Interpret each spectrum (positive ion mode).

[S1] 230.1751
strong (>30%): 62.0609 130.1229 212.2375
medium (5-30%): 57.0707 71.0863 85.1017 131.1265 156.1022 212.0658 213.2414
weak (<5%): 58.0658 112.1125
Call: C12H23NO3, seen as [M+H]+; assigned to Icaridin, CCC(C)OC(=O)N1CCCCC1CCO. Likely class: Piperidines. RT 3.7 min.
Annotated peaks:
  m/z 57.0707 C4H9+ from *C(C)CC
  m/z 62.0609 C2H8NO+
  m/z 71.0863 C5H11+
  m/z 85.1017 C6H13+
  m/z 112.1125 C7H14N+
  m/z 130.1229 C7H16NO+ from *N1CCCCC1CCO
  m/z 156.1022 C8H14NO2+ from *C(=O)N1CCCCC1CCO
Ranked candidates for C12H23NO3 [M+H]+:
  Icaridin, CCC(C)OC(=O)N1CCCCC1CCO: 0.99
  none of these: 0.01

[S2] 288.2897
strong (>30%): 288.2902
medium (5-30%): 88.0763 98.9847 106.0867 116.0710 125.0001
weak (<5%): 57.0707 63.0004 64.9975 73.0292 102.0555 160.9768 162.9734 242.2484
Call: The ion is C17H38NO2+. RT 3.8 min.
Annotated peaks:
  m/z 57.0707 C4H9+
  m/z 73.0292 C3H5O2+
  m/z 88.0763 C4H10NO+
  m/z 106.0867 C4H12NO2+
  m/z 242.2484 C15H32NO+ (loss of C2H6O)
  m/z 288.2902 C17H38NO2+ precursor
Ranked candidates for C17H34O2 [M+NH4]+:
  Methyl hexadecanoate, CCCCCCCCCCCCCCCC(=O)OC: 0.26
  FA 17:0, CCCCCCCCCCCCCCCCC(=O)O: 0.05
  none of these: 0.69

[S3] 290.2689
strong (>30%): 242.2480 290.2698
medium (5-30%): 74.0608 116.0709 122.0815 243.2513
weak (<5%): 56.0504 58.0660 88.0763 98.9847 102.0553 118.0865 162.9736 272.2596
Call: The ion is C16H36NO3+. RT 3.8 min.
Annotated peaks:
  m/z 56.0504 C3H6N+
  m/z 58.0660 C3H8N+
  m/z 74.0608 C3H8NO+
  m/z 88.0763 C4H10NO+
  m/z 102.0553 C4H8NO2+
  m/z 116.0709 C5H10NO2+
  m/z 118.0865 C5H12NO2+
  m/z 122.0815 C4H12NO3+
  m/z 242.2480 C15H32NO+ (loss of CH4O2)
  m/z 272.2596 C16H34NO2+ (loss of H2O)
  m/z 290.2698 C16H36NO3+ precursor

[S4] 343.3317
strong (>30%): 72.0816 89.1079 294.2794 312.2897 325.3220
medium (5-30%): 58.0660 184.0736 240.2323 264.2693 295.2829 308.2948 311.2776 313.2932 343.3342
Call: Likely formula C20H42N2O2 ([M+H]+, ion C20H43N2O2+). RT 3.9 min.
Annotated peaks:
  m/z 58.0660 C3H8N+
  m/z 72.0816 C4H10N+
  m/z 89.1079 C4H13N2+
  m/z 240.2323 C15H30NO+
  m/z 264.2693 C18H34N+ (loss of C2H9NO2)
  m/z 294.2794 C19H36NO+ (loss of CH7NO)
  m/z 308.2948 C20H38NO+ (loss of H2O + NH3)
  m/z 312.2897 C19H38NO2+ (loss of CH5N)
  m/z 325.3220 C20H41N2O+ (loss of H2O)
  m/z 343.3342 C20H43N2O2+ precursor

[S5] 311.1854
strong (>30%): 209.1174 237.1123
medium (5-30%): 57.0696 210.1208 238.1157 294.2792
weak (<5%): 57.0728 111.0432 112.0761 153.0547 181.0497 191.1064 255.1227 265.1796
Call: Likely formula C17H26O5 ([M+H]+, ion C17H27O5+). RT 4.0 min.
Annotated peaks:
  m/z 57.0696 C4H9+
  m/z 181.0497 C9H9O4+
  m/z 209.1174 C12H17O3+
  m/z 237.1123 C13H17O4+ (loss of C4H10O)
  m/z 255.1227 C13H19O5+ (loss of C4H8)

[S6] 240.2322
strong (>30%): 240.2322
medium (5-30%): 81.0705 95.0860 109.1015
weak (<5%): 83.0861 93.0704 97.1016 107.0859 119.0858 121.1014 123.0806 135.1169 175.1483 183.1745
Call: The ion is C15H30NO+. RT 3.7 min.
Annotated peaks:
  m/z 81.0705 C6H9+
  m/z 83.0861 C6H11+
  m/z 93.0704 C7H9+
  m/z 95.0860 C7H11+
  m/z 97.1016 C7H13+
  m/z 107.0859 C8H11+
  m/z 109.1015 C8H13+
  m/z 119.0858 C9H11+
  m/z 121.1014 C9H13+
  m/z 123.0806 C8H11O+
  m/z 183.1745 C12H23O+ (loss of C3H7N)
  m/z 240.2322 C15H30NO+ precursor

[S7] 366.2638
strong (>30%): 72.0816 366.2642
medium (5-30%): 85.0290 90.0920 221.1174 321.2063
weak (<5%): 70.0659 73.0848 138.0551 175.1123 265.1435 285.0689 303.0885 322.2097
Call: Best ion formula, uncertain: C21H36NO4+. RT 3.6 min.
Annotated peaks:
  m/z 72.0816 C4H10N+
  m/z 85.0290 C4H5O2+
  m/z 90.0920 C4H12NO+
  m/z 221.1174 C13H17O3+
  m/z 321.2063 C19H29O4+ (loss of C2H7N)
  m/z 366.2642 C21H36NO4+ precursor

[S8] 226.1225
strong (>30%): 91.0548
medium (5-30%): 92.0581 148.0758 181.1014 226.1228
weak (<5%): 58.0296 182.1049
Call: The ion is C15H16NO+. RT 3.9 min.
Annotated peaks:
  m/z 91.0548 C7H7+
  m/z 148.0758 C9H10NO+ (loss of C6H6)
  m/z 181.1014 C14H13+ (loss of CH3NO)
  m/z 226.1228 C15H16NO+ precursor

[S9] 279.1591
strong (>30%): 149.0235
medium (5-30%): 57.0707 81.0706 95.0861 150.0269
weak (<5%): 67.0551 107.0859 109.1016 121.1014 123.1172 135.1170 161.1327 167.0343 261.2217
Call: C16H22O4, [M+H]+: Dibutyl phthalate or an isomer (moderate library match). CCCCOC(=O)c1ccccc1C(=O)OCCCC The spectrum does not separate it from Diisobutyl phthalate (CC(C)COC(=O)c1ccccc1C(=O)OCC(C)C). (Benzene and substituted derivatives). RT 4.0 min.
Annotated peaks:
  m/z 67.0551 C5H7+
  m/z 81.0706 C6H9+
  m/z 95.0861 C7H11+
  m/z 109.1016 C8H13+
  m/z 121.1014 C9H13+
  m/z 123.1172 C9H15+
  m/z 135.1170 C10H15+
  m/z 149.0235 C8H5O3+
  m/z 161.1327 C12H17+
  m/z 167.0343 C8H7O4+

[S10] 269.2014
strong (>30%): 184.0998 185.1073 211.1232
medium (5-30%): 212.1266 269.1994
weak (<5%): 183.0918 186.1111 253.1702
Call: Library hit: 6PPD; C18H24N2; [M+H]+; CC(C)CC(C)Nc1ccc(Nc2ccccc2)cc1. Could also be N-(4-Methylpentan-2-yl)-N-phenylbenzene-1,4-diamine (CC(C)CC(C)N(c1ccccc1)c1ccc(N)cc1). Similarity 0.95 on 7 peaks. RT 3.5 min.
Annotated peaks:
  m/z 183.0918 C12H11N2+ (loss of C6H14)
  m/z 184.0998 C12H12N2+•
  m/z 185.1073 C12H13N2+ (loss of C6H12)
  m/z 211.1232 C14H15N2+ (loss of C4H10)
  m/z 253.1702 C17H21N2+ (loss of CH4)
  m/z 269.1994 C18H25N2+ precursor

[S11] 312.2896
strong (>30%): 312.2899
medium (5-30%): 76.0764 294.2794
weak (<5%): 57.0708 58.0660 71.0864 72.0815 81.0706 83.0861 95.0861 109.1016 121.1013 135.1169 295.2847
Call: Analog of Lauric isopropanolamide (CCCCCCCCCCCC(=O)NCC(C)O); mass difference +54.0470, +C4H6. So [M+H]+ of C19H37NO2. The link is tentative. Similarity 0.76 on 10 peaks. RT 3.5 min.
Annotated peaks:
  m/z 71.0864 C5H11+
  m/z 76.0764 C3H10NO+
  m/z 81.0706 C6H9+
  m/z 83.0861 C6H11+
  m/z 95.0861 C7H11+
  m/z 109.1016 C8H13+
  m/z 121.1013 C9H13+
  m/z 135.1169 C10H15+
  m/z 294.2794 C19H36NO+ (loss of H2O)
  m/z 312.2899 C19H38NO2+ precursor

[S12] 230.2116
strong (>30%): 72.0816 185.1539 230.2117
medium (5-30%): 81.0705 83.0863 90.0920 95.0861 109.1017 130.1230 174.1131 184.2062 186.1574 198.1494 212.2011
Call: Likely formula C13H27NO2 ([M+H]+, ion C13H28NO2+). RT 3.5 min.
Annotated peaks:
  m/z 72.0816 C4H10N+
  m/z 81.0705 C6H9+
  m/z 83.0863 C6H11+
  m/z 90.0920 C4H12NO+
  m/z 95.0861 C7H11+
  m/z 109.1017 C8H13+
  m/z 130.1230 C7H16NO+
  m/z 184.2062 C12H26N+ (loss of CH2O2)
  m/z 185.1539 C11H21O2+ (loss of C2H7N)
  m/z 212.2011 C13H26NO+ (loss of H2O)
  m/z 230.2117 C13H28NO2+ precursor

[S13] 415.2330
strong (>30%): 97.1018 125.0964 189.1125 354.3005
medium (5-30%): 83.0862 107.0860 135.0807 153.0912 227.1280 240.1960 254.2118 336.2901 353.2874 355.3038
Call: The ion is C21H35O8+. RT 3.5 min.
Annotated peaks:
  m/z 83.0862 C6H11+
  m/z 97.1018 C7H13+
  m/z 107.0860 C8H11+
  m/z 125.0964 C8H13O+
  m/z 135.0807 C9H11O+
  m/z 153.0912 C9H13O2+
  m/z 189.1125 C9H17O4+
  m/z 227.1280 C12H19O4+

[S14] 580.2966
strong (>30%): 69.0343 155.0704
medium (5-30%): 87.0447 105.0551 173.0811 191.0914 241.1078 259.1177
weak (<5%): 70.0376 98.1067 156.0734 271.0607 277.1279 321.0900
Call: Likely formula C26H42O13 ([M+NH4]+, ion C26H46NO13+). Likely class: Carboxylic acids and derivatives. RT 3.6 min.
Annotated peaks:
  m/z 69.0343 C4H5O+
  m/z 87.0447 C4H7O2+
  m/z 105.0551 C4H9O3+
  m/z 155.0704 C8H11O3+
  m/z 173.0811 C8H13O4+
  m/z 191.0914 C8H15O5+
  m/z 241.1078 C12H17O5+
  m/z 259.1177 C12H19O6+
Ranked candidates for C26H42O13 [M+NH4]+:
  CCOC(=O)CC(C)OC(=O)CC(C)OC(=O)CC(C)OC(=O)CC(C)OC(=O)CC(C)OC(=O)CC(C)O (in silico): 0.21
  none of these: 0.79

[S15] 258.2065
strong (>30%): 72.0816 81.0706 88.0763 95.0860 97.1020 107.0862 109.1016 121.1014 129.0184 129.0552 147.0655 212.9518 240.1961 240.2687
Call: The ion is C14H28NO3+. RT 3.5 min.
Annotated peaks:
  m/z 81.0706 C6H9+
  m/z 95.0860 C7H11+
  m/z 97.1020 C7H13+
  m/z 107.0862 C8H11+
  m/z 109.1016 C8H13+
  m/z 121.1014 C9H13+
  m/z 129.0552 C6H9O3+
  m/z 240.1961 C14H26NO2+ (loss of H2O)

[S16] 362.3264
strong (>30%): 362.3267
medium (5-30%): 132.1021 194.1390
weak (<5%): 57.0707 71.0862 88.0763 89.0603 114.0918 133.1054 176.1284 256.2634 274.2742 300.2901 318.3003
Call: The ion is C20H44NO4+. Likely class: Organooxygen compounds. RT 3.7 min.
Annotated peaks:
  m/z 57.0707 C4H9+
  m/z 71.0862 C5H11+
  m/z 88.0763 C4H10NO+
  m/z 114.0918 C6H12NO+
  m/z 132.1021 C6H14NO2+
  m/z 176.1284 C8H18NO3+
  m/z 194.1390 C8H20NO4+
  m/z 256.2634 C16H34NO+
  m/z 274.2742 C16H36NO2+ (loss of C4H8O2)
  m/z 300.2901 C18H38NO2+ (loss of C2H6O2)
  m/z 318.3003 C18H40NO3+ (loss of C2H4O)
  m/z 362.3267 C20H44NO4+ precursor

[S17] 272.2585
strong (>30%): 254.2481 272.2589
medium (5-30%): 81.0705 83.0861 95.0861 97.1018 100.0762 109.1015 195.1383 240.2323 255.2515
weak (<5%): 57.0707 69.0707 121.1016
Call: Likely formula C16H33NO2 ([M+H]+, ion C16H34NO2+). RT 3.8 min.
Annotated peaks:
  m/z 57.0707 C4H9+
  m/z 69.0707 C5H9+
  m/z 81.0705 C6H9+
  m/z 83.0861 C6H11+
  m/z 95.0861 C7H11+
  m/z 97.1018 C7H13+
  m/z 100.0762 C5H10NO+
  m/z 109.1015 C8H13+
  m/z 121.1016 C9H13+
  m/z 240.2323 C15H30NO+ (loss of CH4O)
  m/z 254.2481 C16H32NO+ (loss of H2O)
  m/z 272.2589 C16H34NO2+ precursor
Ranked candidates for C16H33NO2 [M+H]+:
  CCCCCCCCCCCCN1CCOC(O)C1 (in silico): 0.11
  none of these: 0.89

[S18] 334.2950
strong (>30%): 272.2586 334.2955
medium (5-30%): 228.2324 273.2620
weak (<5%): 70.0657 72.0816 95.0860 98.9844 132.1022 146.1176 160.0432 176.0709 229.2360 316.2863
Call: The ion is C18H40NO4+. Likely class: Organonitrogen compounds. RT 3.5 min.
Annotated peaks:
  m/z 228.2324 C14H30NO+
  m/z 272.2586 C16H34NO2+ (loss of C2H6O2)
  m/z 334.2955 C18H40NO4+ precursor

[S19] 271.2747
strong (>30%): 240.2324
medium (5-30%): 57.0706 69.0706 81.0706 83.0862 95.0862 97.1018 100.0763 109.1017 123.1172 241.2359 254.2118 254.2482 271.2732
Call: The ion is C16H35N2O+. RT 3.7 min.
Annotated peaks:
  m/z 57.0706 C4H9+
  m/z 69.0706 C5H9+
  m/z 81.0706 C6H9+
  m/z 83.0862 C6H11+
  m/z 95.0862 C7H11+
  m/z 97.1018 C7H13+
  m/z 100.0763 C5H10NO+
  m/z 109.1017 C8H13+
  m/z 123.1172 C9H15+
  m/z 240.2324 C15H30NO+ (loss of CH5N)
  m/z 254.2482 C16H32NO+ (loss of NH3)
  m/z 271.2732 C16H35N2O+ precursor

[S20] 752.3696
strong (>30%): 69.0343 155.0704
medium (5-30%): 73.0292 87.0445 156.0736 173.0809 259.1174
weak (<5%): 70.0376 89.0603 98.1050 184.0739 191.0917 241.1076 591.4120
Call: Likely formula C34H54O17 ([M+NH4]+, ion C34H58NO17+). Likely class: Carboxylic acids and derivatives. RT 3.9 min.
Annotated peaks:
  m/z 69.0343 C4H5O+
  m/z 73.0292 C3H5O2+
  m/z 87.0445 C4H7O2+
  m/z 155.0704 C8H11O3+
  m/z 173.0809 C8H13O4+
  m/z 191.0917 C8H15O5+
Ranked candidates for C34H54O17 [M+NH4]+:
  CCOC(=O)CC(C)OC(=O)CC(C)OC(=O)CC(C)OC(=O)CC(C)OC(=O)CC(C)OC(=O)CC(C)OC(=O)CC(C)OC(=O)CC(C)O (in silico): 0.21
  none of these: 0.79

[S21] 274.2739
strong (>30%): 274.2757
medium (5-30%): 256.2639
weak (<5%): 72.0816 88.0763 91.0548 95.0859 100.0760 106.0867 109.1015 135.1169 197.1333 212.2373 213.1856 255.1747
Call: The ion is C16H36NO2+. RT 3.9 min.
Annotated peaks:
  m/z 95.0859 C7H11+
  m/z 109.1015 C8H13+
  m/z 135.1169 C10H15+
  m/z 212.2373 C14H30N+ (loss of C2H6O2)
  m/z 256.2639 C16H34NO+ (loss of H2O)
  m/z 274.2757 C16H36NO2+ precursor

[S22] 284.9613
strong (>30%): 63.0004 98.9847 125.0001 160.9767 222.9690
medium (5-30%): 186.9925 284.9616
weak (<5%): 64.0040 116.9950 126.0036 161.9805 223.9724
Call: Putatively Tris(2-chloroethyl) phosphate (C6H12Cl3O4P, [M+H]+): O=P(OCCCl)(OCCCl)OCCCl Regioisomers cannot be ruled out by MS2. Class: Organic phosphoric acids and derivatives. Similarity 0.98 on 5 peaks. RT 3.6 min.

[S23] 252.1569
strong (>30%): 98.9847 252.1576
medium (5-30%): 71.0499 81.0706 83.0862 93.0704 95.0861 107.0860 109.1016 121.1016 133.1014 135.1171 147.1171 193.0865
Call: C12H23NO3, seen as [M+Na]+; assigned to Icaridin, CCC(C)OC(=O)N1CCCCC1CCO. Another ion of the same compound would help confirm this. RT 3.7 min.
Annotated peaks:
  m/z 71.0499 C4H7O+
  m/z 81.0706 C6H9+
  m/z 83.0862 C6H11+
  m/z 93.0704 C7H9+
  m/z 95.0861 C7H11+
  m/z 107.0860 C8H11+
  m/z 109.1016 C8H13+
  m/z 121.1016 C9H13+
  m/z 133.1014 C10H13+
  m/z 135.1171 C10H15+
  m/z 147.1171 C11H15+
  m/z 252.1576 C12H23NNaO3+ precursor

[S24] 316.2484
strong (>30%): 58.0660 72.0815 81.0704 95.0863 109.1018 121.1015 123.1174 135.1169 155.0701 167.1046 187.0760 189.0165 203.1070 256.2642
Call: The ion is C17H34NO4+. RT 3.7 min.
Annotated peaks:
  m/z 81.0704 C6H9+
  m/z 95.0863 C7H11+
  m/z 109.1018 C8H13+
  m/z 121.1015 C9H13+
  m/z 123.1174 C9H15+
  m/z 135.1169 C10H15+
  m/z 155.0701 C8H11O3+

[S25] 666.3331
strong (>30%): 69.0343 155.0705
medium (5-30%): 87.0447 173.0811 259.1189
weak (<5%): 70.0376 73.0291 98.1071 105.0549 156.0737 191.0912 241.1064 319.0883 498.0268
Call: Likely formula C30H48O15 ([M+NH4]+, ion C30H52NO15+). Likely class: Carboxylic acids and derivatives. RT 3.7 min.
Annotated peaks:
  m/z 69.0343 C4H5O+
  m/z 87.0447 C4H7O2+
  m/z 155.0705 C8H11O3+
  m/z 173.0811 C8H13O4+
  m/z 259.1189 C12H19O6+
Ranked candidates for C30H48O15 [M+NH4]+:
  CCOC(=O)CC(C)OC(=O)CC(C)OC(=O)CC(C)OC(=O)CC(C)OC(=O)CC(C)OC(=O)CC(C)OC(=O)CC(C)O (in silico): 0.17
  none of these: 0.83

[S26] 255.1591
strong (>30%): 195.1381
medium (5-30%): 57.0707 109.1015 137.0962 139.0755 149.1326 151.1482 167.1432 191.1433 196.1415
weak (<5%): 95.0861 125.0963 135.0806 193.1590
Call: The ion is C14H23O4+. RT 3.8 min.
Annotated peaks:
  m/z 57.0707 C4H9+
  m/z 109.1015 C8H13+
  m/z 125.0963 C8H13O+
  m/z 137.0962 C9H13O+
  m/z 139.0755 C8H11O2+
  m/z 149.1326 C11H17+
  m/z 151.1482 C11H19+
  m/z 167.1432 C11H19O+ (loss of C3H4O3)
  m/z 191.1433 C13H19O+ (loss of CH2O2 + H2O)
  m/z 193.1590 C13H21O+ (loss of CH2O3)
  m/z 195.1381 C12H19O2+ (loss of C2H4O2)

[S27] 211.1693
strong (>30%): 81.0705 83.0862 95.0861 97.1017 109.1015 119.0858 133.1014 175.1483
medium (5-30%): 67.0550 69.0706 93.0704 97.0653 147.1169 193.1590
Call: The ion is C13H23O2+. RT 3.7 min.
Annotated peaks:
  m/z 67.0550 C5H7+
  m/z 69.0706 C5H9+
  m/z 81.0705 C6H9+
  m/z 83.0862 C6H11+
  m/z 93.0704 C7H9+
  m/z 95.0861 C7H11+
  m/z 97.0653 C6H9O+
  m/z 97.1017 C7H13+
  m/z 109.1015 C8H13+
  m/z 133.1014 C10H13+ (loss of C3H10O2)
  m/z 147.1169 C11H15+ (loss of C2H8O2)
  m/z 175.1483 C13H19+ (loss of 2 H2O)
  m/z 193.1590 C13H21O+ (loss of H2O)

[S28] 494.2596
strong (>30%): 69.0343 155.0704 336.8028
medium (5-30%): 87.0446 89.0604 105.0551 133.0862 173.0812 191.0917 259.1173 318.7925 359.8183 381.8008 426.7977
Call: Likely formula C22H36O11 ([M+NH4]+, ion C22H40NO11+). Likely class: Carboxylic acids and derivatives. RT 3.5 min.
Annotated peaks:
  m/z 69.0343 C4H5O+
  m/z 87.0446 C4H7O2+
  m/z 89.0604 C4H9O2+
  m/z 105.0551 C4H9O3+
  m/z 133.0862 C6H13O3+
  m/z 155.0704 C8H11O3+
  m/z 173.0812 C8H13O4+
  m/z 191.0917 C8H15O5+
Ranked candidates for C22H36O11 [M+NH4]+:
  CCOC(=O)CC(C)OC(=O)CC(C)OC(=O)CC(C)OC(=O)CC(C)OC(=O)CC(C)O (in silico): 0.19
  none of these: 0.81

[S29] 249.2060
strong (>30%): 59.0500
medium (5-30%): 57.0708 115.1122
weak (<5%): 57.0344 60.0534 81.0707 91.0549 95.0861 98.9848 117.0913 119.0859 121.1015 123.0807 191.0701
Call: Likely formula C13H28O4 ([M+H]+, ion C13H29O4+). Likely class: Organooxygen compounds. RT 3.9 min.
Annotated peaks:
  m/z 57.0708 C4H9+
  m/z 59.0500 C3H7O+
  m/z 115.1122 C7H15O+
Ranked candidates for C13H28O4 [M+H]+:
  Tri(propylene glycol) butyl ether, CCCCOCC(C)OCC(C)OCC(C)O: 0.11
  2-[2-(2-butoxypropoxy)propoxy]propan-1-ol, CCCCOC(C)COC(C)COC(C)CO: 0.04
  3-[3-(3-butoxypropoxy)propoxy]propan-1-ol, CCCCOCCCOCCCOCCCO: 0.03
  none of these: 0.82

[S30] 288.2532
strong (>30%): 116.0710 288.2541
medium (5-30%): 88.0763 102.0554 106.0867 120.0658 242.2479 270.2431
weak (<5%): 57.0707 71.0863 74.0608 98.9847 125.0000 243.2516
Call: Likely formula C16H33NO3 ([M+H]+, ion C16H34NO3+). RT 3.8 min.
Annotated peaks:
  m/z 57.0707 C4H9+
  m/z 71.0863 C5H11+
  m/z 74.0608 C3H8NO+
  m/z 88.0763 C4H10NO+
  m/z 102.0554 C4H8NO2+
  m/z 106.0867 C4H12NO2+
  m/z 116.0710 C5H10NO2+
  m/z 120.0658 C4H10NO3+
  m/z 242.2479 C15H32NO+ (loss of CH2O2)
  m/z 270.2431 C16H32NO2+ (loss of H2O)
  m/z 288.2541 C16H34NO3+ precursor

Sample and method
Organism or sample type: Mus musculus
Mass spectrometer: Q Exactive Plus
Study design: Neuro-2a cells were exposed to the neonicotinoids imidacloprid and acetamiprid at two doses, alongside untreated controls. Non-targeted lipidomics and metabolomics were used to assess changes in cellular profiles.
Sample metadata: material: cells; strain: Neuro-2a; treatment: imidacloprid
Title: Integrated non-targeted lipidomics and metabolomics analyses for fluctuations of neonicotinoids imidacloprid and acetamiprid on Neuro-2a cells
